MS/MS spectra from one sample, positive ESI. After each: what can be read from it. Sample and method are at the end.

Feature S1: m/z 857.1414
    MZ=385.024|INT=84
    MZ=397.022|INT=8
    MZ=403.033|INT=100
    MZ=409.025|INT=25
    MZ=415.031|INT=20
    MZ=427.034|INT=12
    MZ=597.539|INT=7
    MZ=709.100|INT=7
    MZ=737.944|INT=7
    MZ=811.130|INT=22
Unknown. RT = 2.3 min

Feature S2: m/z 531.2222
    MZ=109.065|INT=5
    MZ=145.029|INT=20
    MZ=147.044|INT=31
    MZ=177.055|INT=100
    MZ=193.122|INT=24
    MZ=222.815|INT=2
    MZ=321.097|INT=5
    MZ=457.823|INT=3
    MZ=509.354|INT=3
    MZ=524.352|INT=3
Best ion formula, uncertain: C28H35O10+. (p = 0.66). RT = 2.9 min.
Peak formulas, by exact mass: m/z 109.065 C7H9O+; m/z 145.029 C9H5O2+; m/z 147.044 C9H7O2+; m/z 177.055 C10H9O3+; m/z 193.122 C12H17O2+; m/z 321.097 C16H17O7+

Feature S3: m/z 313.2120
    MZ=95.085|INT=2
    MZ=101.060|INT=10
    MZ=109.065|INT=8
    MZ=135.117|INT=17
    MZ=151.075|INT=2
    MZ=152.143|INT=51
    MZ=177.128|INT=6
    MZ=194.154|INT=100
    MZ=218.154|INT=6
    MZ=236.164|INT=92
Ion C16H29N2O4+; neutral C16H28N2O4, RDBE 4; structure open. RT = 4.1 min.
Peak formulas, by exact mass: m/z 101.060 C5H9O2+; m/z 109.065 C7H9O+; m/z 135.117 C10H15+ (loss of C6H14N2O4); m/z 152.143 C10H18N+ (loss of C6H11NO4); m/z 177.128 C12H17O+ (loss of C4H12N2O3); m/z 194.154 C12H20NO+ (loss of C4H9NO3); m/z 218.154 C14H20NO+ (loss of C2H9NO3); m/z 236.164 C14H22NO2+ (loss of C2H7NO2)

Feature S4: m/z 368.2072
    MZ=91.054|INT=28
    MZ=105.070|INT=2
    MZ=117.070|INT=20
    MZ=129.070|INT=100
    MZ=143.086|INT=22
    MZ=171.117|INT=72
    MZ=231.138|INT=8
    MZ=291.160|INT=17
Composition C19H30NO6+; not identified further. (p = 0.96). RT = 4.9 min.
Peak formulas, by exact mass: m/z 91.054 C7H7+; m/z 117.070 C9H9+; m/z 129.070 C10H9+; m/z 143.086 C11H11+; m/z 171.117 C13H15+ (loss of C6H15NO6); m/z 231.138 C15H19O2+ (loss of C4H11NO4); m/z 291.160 C17H23O4+ (loss of C2H7NO2)

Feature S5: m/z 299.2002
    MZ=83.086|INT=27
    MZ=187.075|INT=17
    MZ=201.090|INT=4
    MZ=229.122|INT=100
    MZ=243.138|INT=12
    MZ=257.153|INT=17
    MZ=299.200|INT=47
Composition C20H27O2+; not identified further. (p = 1.00). RT = 5.1 min.
Peak formulas, by exact mass: m/z 83.086 C6H11+; m/z 187.075 C12H11O2+ (loss of C8H16); m/z 201.090 C13H13O2+ (loss of C7H14); m/z 229.122 C15H17O2+ (loss of C5H10); m/z 243.138 C16H19O2+ (loss of C4H8); m/z 257.153 C17H21O2+ (loss of C3H6); m/z 299.200 precursor

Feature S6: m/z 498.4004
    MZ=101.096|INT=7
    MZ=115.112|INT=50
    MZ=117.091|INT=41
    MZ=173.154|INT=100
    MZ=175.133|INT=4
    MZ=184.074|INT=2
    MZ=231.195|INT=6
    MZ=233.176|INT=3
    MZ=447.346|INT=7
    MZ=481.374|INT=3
C25H56NO8+; most likely C25H52O8 as [M+NH4]+. No structure assigned. Likely class: Organooxygen compounds. (p = 0.99). RT = 5.2 min.
Chance of each structure for C25H52O8 [M+NH4]+: 30% CCCCOCC(C)OCC(C)OCC(C)OCC(C)OCC(C)OCC(C)OCC(C)O; 8% CC(C)COC(C)COC(C)COC(C)COC(C)COC(C)COC(C)COC(C)CO; 6% CCC(C)OCC(C)OCC(C)OCC(C)OCC(C)OCC(C)OCC(C)OCC(C)O; 6% CCCCOC(C)COC(C)COC(C)COC(C)COC(C)COC(C)COC(C)CO; 50% none of these
Peak formulas, by exact mass: m/z 101.096 C6H13O+; m/z 115.112 C7H15O+; m/z 117.091 C6H13O2+; m/z 173.154 C10H21O2+; m/z 231.195 C13H27O3+

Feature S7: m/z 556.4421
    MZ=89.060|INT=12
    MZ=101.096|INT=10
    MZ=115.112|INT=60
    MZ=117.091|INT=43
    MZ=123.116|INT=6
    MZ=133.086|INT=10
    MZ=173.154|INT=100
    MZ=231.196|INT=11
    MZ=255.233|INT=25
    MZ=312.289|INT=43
C28H62NO9+; most likely C28H58O9 as [M+NH4]+. No structure assigned. (p = 0.95). RT = 5.3 min.
Chance of each structure for C28H58O9 [M+NH4]+: 26% CCCCOCC(C)OCC(C)OCC(C)OCC(C)OCC(C)OCC(C)OCC(C)OCC(C)O; 6% CCCCOC(C)COC(C)COC(C)COC(C)COC(C)COC(C)COC(C)COC(C)CO; 68% none of these
Peak formulas, by exact mass: m/z 89.060 C4H9O2+; m/z 101.096 C6H13O+; m/z 115.112 C7H15O+; m/z 117.091 C6H13O2+; m/z 123.116 C9H15+; m/z 133.086 C6H13O3+; m/z 173.154 C10H21O2+; m/z 231.196 C13H27O3+; m/z 255.233 C16H31O2+

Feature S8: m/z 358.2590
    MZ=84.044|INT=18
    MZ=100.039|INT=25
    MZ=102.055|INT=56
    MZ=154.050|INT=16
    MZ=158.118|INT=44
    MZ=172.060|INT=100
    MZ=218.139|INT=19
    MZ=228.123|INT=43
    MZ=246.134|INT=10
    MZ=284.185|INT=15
C19H36NO5+; most likely C19H35NO5 as [M+H]+. No structure assigned. (p = 0.91). RT = 5.3 min.
Peak formulas, by exact mass: m/z 84.044 C4H6NO+; m/z 100.039 C4H6NO2+; m/z 102.055 C4H8NO2+; m/z 154.050 C7H8NO3+; m/z 158.118 C8H16NO2+; m/z 172.060 C7H10NO4+ (loss of C12H26O); m/z 218.139 C10H20NO4+ (loss of C9H16O); m/z 228.123 C11H18NO4+ (loss of C8H18O); m/z 246.134 C11H20NO5+ (loss of C8H16); m/z 284.185 C15H26NO4+ (loss of C4H10O)

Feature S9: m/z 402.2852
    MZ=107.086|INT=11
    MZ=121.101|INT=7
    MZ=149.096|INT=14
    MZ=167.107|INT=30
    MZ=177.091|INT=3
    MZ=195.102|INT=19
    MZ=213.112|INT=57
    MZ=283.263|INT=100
Best ion formula, uncertain: C21H40NO6+. (p = 0.66). RT = 5.4 min.
Peak formulas, by exact mass: m/z 107.086 C8H11+; m/z 121.101 C9H13+; m/z 149.096 C10H13O+; m/z 167.107 C10H15O2+; m/z 195.102 C11H15O3+; m/z 213.112 C11H17O4+ (loss of C10H23NO2); m/z 283.263 C18H35O2+ (loss of C3H5NO4)

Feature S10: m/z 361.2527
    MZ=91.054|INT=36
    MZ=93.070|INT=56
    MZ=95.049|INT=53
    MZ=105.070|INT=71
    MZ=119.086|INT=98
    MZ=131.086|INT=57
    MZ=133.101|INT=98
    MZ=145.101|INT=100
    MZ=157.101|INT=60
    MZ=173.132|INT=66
The ion is best explained as C26H33O+. RT = 5.4 min.
Peak formulas, by exact mass: m/z 91.054 C7H7+; m/z 93.070 C7H9+; m/z 95.049 C6H7O+; m/z 105.070 C8H9+; m/z 119.086 C9H11+; m/z 131.086 C10H11+; m/z 133.101 C10H13+; m/z 145.101 C11H13+; m/z 157.101 C12H13+; m/z 173.132 C13H17+ (loss of C13H16O)

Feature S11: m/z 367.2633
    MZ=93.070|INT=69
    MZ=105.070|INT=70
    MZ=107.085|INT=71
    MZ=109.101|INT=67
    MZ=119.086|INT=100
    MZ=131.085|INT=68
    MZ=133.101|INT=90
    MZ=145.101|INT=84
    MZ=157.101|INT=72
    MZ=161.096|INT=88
Composition C25H35O2+; not identified further. Likely class: Prenol lipids. (p = 0.99). RT = 5.5 min.
Chance of each structure: 19% CC(C=O)=CC=CC=C(C)C=CC=C(C)C=CC1C(C)=CC(O)CC1(C)C as [M+H]+; 8% CC(C=O)=CC=CC=C(C)C=CC=C(C)C=CC1(O)C(C)(C)CCCC1(C)O as [M+H-H2O]+; 73% none of these
Peak formulas, by exact mass: m/z 93.070 C7H9+; m/z 105.070 C8H9+; m/z 107.085 C8H11+; m/z 109.101 C8H13+; m/z 119.086 C9H11+; m/z 131.085 C10H11+; m/z 133.101 C10H13+; m/z 145.101 C11H13+; m/z 157.101 C12H13+; m/z 161.096 C11H13O+

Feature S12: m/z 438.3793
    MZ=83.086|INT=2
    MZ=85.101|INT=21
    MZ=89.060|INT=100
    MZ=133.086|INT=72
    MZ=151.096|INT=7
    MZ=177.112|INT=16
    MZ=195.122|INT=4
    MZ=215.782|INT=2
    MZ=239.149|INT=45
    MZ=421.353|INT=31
C23H52NO6+; most likely C23H48O6 as [M+NH4]+. No structure assigned. Likely class: Organooxygen compounds. (p = 0.98). RT = 5.5 min.
Chance of each structure for C23H48O6 [M+NH4]+: 30% 2-[2-[2-[2-(2-tridecoxyethoxy)ethoxy]ethoxy]ethoxy]ethanol, CCCCCCCCCCCCCOCCOCCOCCOCCOCCO; 70% none of these
Peak formulas, by exact mass: m/z 85.101 C6H13+; m/z 151.096 C6H15O4+; m/z 239.149 C10H23O6+ (loss of C13H29N); m/z 421.353 C23H49O6+ (loss of NH3)

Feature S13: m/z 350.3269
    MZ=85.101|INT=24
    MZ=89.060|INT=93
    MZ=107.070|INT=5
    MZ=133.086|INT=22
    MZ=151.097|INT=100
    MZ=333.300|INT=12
C19H44NO4+; most likely C19H40O4 as [M+NH4]+. No structure assigned. (p = 0.93). RT = 5.5 min.
Chance of each structure for C19H40O4 [M+NH4]+: 50% 2-[2-(2-tridecoxyethoxy)ethoxy]ethanol, CCCCCCCCCCCCCOCCOCCOCCO; 9% 2-[2-(2-tridecan-2-yloxyethoxy)ethoxy]ethanol, CCCCCCCCCCCC(C)OCCOCCOCCO; 41% none of these
Peak formulas, by exact mass: m/z 85.101 C6H13+; m/z 107.070 C4H11O3+; m/z 151.097 C6H15O4+ (loss of C13H29N); m/z 333.300 C19H41O4+ (loss of NH3)

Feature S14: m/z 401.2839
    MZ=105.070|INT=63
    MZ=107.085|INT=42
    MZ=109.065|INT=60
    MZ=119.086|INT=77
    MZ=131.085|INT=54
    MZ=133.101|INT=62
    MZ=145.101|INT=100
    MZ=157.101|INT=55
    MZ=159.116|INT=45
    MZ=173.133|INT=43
The ion is best explained as C29H37O+. RT = 5.6 min.
Peak formulas, by exact mass: m/z 105.070 C8H9+; m/z 107.085 C8H11+; m/z 109.065 C7H9O+; m/z 119.086 C9H11+; m/z 131.085 C10H11+; m/z 133.101 C10H13+; m/z 145.101 C11H13+; m/z 157.101 C12H13+; m/z 159.116 C12H15+; m/z 173.133 C13H17+

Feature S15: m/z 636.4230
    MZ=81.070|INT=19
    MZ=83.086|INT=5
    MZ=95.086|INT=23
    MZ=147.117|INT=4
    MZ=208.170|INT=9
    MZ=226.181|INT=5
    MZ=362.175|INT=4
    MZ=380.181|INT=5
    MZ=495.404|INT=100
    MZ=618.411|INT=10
Composition C32H63NO9P+; not identified further. (p = 0.98). RT = 5.7 min.
Peak formulas, by exact mass: m/z 81.070 C6H9+; m/z 83.086 C6H11+; m/z 95.086 C7H11+; m/z 208.170 C13H22NO+; m/z 226.181 C13H24NO2+; m/z 495.404 C30H55O5+ (loss of C2H8NO4P)

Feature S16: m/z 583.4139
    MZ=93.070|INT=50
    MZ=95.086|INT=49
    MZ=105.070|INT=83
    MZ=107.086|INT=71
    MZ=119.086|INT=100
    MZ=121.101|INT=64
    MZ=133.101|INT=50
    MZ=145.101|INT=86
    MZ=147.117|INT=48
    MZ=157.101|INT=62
Level 3: related to the [M+H]+ ion of Astaxanthin, CC(C=CC=C(C)C=CC1C(C)C(=O)C(=O)CC1(C)C)=CC=CC=C(C)C=CC=C(C)C=CC1C(C)C(=O)C(=O)CC1(C)C, with +H2 -O (-13.9793 Da). Formula C40H54O3, [M+H]+. Treat the relationship as a lead only. RT = 5.7 min.
Peak formulas, by exact mass: m/z 93.070 C7H9+; m/z 95.086 C7H11+; m/z 105.070 C8H9+; m/z 107.086 C8H11+; m/z 119.086 C9H11+; m/z 121.101 C9H13+; m/z 133.101 C10H13+; m/z 145.101 C11H13+; m/z 147.117 C11H15+; m/z 157.101 C12H13+

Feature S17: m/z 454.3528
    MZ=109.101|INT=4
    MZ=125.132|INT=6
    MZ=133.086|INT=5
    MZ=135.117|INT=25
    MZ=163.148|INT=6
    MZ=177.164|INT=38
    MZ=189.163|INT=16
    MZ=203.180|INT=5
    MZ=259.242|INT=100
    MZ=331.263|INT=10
Composition C26H48NO5+; not identified further. (p = 0.96). RT = 5.7 min.
Peak formulas, by exact mass: m/z 125.132 C9H17+; m/z 135.117 C10H15+; m/z 163.148 C12H19+; m/z 177.164 C13H21+; m/z 189.163 C14H21+; m/z 203.180 C15H23+; m/z 259.242 C19H31+ (loss of C7H17NO5)

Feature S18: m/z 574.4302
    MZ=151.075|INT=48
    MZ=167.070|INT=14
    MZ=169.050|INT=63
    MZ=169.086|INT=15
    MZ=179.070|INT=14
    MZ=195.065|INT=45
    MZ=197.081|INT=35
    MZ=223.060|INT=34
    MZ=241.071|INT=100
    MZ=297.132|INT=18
C31H60NO8+; most likely C31H56O8 as [M+NH4]+. No structure assigned. (p = 0.92). RT = 5.8 min.
Peak formulas, by exact mass: m/z 151.075 C9H11O2+; m/z 167.070 C9H11O3+; m/z 169.050 C8H9O4+; m/z 169.086 C9H13O3+; m/z 179.070 C10H11O3+; m/z 195.065 C10H11O4+; m/z 197.081 C10H13O4+; m/z 223.060 C11H11O5+; m/z 241.071 C11H13O6+; m/z 297.132 C15H21O6+

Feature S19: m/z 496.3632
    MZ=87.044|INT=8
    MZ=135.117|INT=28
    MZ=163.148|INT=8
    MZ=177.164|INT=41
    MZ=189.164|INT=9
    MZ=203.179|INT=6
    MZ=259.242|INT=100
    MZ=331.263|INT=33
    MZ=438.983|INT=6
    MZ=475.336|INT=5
C28H50NO6+; most likely C28H46O6 as [M+NH4]+. No structure assigned. (p = 0.97). RT = 5.9 min.
Peak formulas, by exact mass: m/z 87.044 C4H7O2+; m/z 135.117 C10H15+; m/z 163.148 C12H19+; m/z 177.164 C13H21+; m/z 189.164 C14H21+; m/z 203.179 C15H23+; m/z 259.242 C19H31+; m/z 331.263 C22H35O2+ (loss of C6H15NO4)

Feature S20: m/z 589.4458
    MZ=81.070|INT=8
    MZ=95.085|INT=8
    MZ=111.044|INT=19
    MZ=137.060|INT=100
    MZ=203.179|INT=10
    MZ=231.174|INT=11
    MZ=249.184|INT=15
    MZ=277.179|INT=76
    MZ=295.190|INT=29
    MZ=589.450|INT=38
Precursor ion composition C36H61O6+; no structure assigned. RT = 6.2 min.
Peak formulas, by exact mass: m/z 81.070 C6H9+; m/z 95.085 C7H11+; m/z 111.044 C6H7O2+; m/z 137.060 C8H9O2+; m/z 203.179 C15H23+; m/z 231.174 C16H23O+; m/z 249.184 C16H25O2+; m/z 277.179 C17H25O3+; m/z 295.190 C17H27O4+; m/z 589.450 precursor

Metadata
Source: Cucumis melo
Instrument: Q Exactive
Treatment: Pseudomonas 3610
Material: leaf 1
Data set: bacterized plants
Tags: Bacterized plants
